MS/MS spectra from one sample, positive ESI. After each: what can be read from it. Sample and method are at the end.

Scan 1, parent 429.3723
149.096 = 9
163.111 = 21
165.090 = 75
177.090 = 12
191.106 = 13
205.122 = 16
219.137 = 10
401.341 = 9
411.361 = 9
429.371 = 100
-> Ion formula C29H49O2+; adduct and structure open. Class: Prenol lipids. Estimated probability 0.99. Observed at 5.4 min.
Annotated peaks: 429.371 C29H49O2+ (precursor); 411.361 C29H47O+ (H2O lost); 401.341 C27H45O2+ (C2H4 lost); 219.137 C14H19O2+; 205.122 C13H17O2+; 191.106 C12H15O2+; 177.090 C11H13O2+; 165.090 C10H13O2+; 163.111 C11H15O+; 149.096 C10H13O+

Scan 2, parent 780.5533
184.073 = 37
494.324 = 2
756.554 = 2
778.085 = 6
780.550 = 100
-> [M+H]+ of PC 36:5, C44H78NO8P (rule-based lipid annotation). Observed at 5.7 min.
Annotated peaks: 780.550 C44H79NO8P+ (precursor); 494.324 C24H49NO7P+; 184.073 C5H15NO4P+

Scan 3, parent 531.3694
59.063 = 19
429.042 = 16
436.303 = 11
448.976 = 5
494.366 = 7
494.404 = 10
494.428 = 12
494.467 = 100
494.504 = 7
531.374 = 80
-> No annotation. Observed at 4.6 min.

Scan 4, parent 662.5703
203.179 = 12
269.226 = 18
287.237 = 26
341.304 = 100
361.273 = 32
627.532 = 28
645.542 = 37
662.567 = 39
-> Head-group and chain ions give diacylglycerol: DG 18:0_20:4, C41H72O5, [M+NH4]+. Double-bond positions are not determined. Observed at 8.0 min.
Annotated peaks: 662.567 C41H76NO5+ (precursor); 645.542 C41H73O5+ (NH3 lost); 627.532 C41H71O4+ (H2O + NH3 lost); 361.273 C23H37O3+; 341.304 C21H41O3+; 287.237 C20H31O+; 269.226 C20H29+; 203.179 C15H23+

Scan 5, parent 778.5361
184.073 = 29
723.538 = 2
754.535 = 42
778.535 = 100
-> PC 36:6, C44H76NO8P, [M+H]+; phosphatidylcholine by its class-specific fragments. Sum composition; the individual chains are not resolved. Observed at 5.3 min.
Annotated peaks: 778.535 C44H77NO8P+ (precursor); 184.073 C5H15NO4P+

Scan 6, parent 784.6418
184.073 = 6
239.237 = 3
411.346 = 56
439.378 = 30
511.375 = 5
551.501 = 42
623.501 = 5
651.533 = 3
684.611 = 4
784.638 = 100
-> triacylglycerol; TG 46:6; C49H82O6; [M+NH4]+. Observed at 9.1 min.
Annotated peaks: 784.638 C49H86NO6+ (precursor); 684.611 C41H82NO6+ (C8H4 lost); 651.533 C43H71O4+ (C6H15NO2 lost); 623.501 C41H67O4+ (C8H19NO2 lost); 551.501 C35H67O4+; 511.375 C33H51O4+; 439.378 C27H51O4+; 411.346 C25H47O4+; 239.237 C16H31O+

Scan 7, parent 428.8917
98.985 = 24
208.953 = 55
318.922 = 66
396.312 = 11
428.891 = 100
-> C9H16Cl6O4P+; most likely C9H15Cl6O4P as [M+H]+. No structure assigned. Class: Organic phosphoric acids and derivatives. Estimated probability 1.00. Observed at 0.9 min.
Annotated peaks: 428.891 C9H16Cl6O4P+ (precursor); 208.953 C3H8Cl2O4P+
Possible structures for C9H15Cl6O4P [M+H]+ (probability): Tris(1,3-dichloro-2-propyl) phosphate, O=P(OC(CCl)CCl)(OC(CCl)CCl)OC(CCl)CCl 11%; something else 89%

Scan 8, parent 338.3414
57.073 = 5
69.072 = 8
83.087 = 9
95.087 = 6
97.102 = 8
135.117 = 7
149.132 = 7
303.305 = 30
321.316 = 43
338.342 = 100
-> Ion formula C22H44NO+; adduct and structure open. Class: Fatty Acyls. Estimated probability 1.00. Observed at 4.4 min.
Annotated peaks: 338.342 C22H44NO+ (precursor); 321.316 C22H41O+ (NH3 lost); 303.305 C22H39+ (H2O + NH3 lost); 149.132 C11H17+ (C11H27NO lost); 135.117 C10H15+

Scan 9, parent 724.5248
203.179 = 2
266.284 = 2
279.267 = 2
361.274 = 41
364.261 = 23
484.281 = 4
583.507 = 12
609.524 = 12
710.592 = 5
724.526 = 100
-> Ion formula C41H75NO7P+; adduct and structure open. Class: Glycerophospholipids. Estimated probability 1.00. Observed at 6.8 min.
Annotated peaks: 724.526 C41H75NO7P+ (precursor); 583.507 C39H67O3+ (C2H8NO4P lost); 484.281 C25H43NO6P+; 361.274 C23H37O3+; 279.267 C19H35O+; 266.284 C18H36N+; 203.179 C15H23+

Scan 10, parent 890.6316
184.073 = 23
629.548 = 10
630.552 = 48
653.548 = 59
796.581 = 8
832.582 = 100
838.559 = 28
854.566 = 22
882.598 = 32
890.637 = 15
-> No annotation. Observed at 6.0 min.

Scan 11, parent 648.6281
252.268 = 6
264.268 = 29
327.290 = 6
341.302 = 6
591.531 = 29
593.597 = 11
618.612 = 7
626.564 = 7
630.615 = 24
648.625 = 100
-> Level 3: Cer 18:1;O2/24:1 | C42H81NO3 | [M+H]+. Observed at 8.2 min.
Annotated peaks: 648.625 C42H82NO3+ (precursor); 630.615 C42H80NO2+ (H2O lost); 327.290 C20H39O3+; 264.268 C18H34N+; 252.268 C17H34N+

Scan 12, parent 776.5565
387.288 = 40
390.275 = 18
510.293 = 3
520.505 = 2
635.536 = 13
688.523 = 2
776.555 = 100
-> C45H79NO7P+; most likely C45H78NO7P as [M+H]+. No structure assigned. Class: Glycerophospholipids. Estimated probability 0.98. Observed at 6.8 min.
Annotated peaks: 776.555 C45H79NO7P+ (precursor); 390.275 C20H41NO4P+; 387.288 C25H39O3+

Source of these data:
Organism: Rattus norvegicus
Preparation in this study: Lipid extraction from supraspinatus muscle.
Sample: material: supraspinatus muscle; time: 60 days after surgery; health: rotator cuff tear; setting: right shoulder
Study: Metabolomics Workbench ST000666 - GNPS - Rat Rotator Cuff Lipidomics
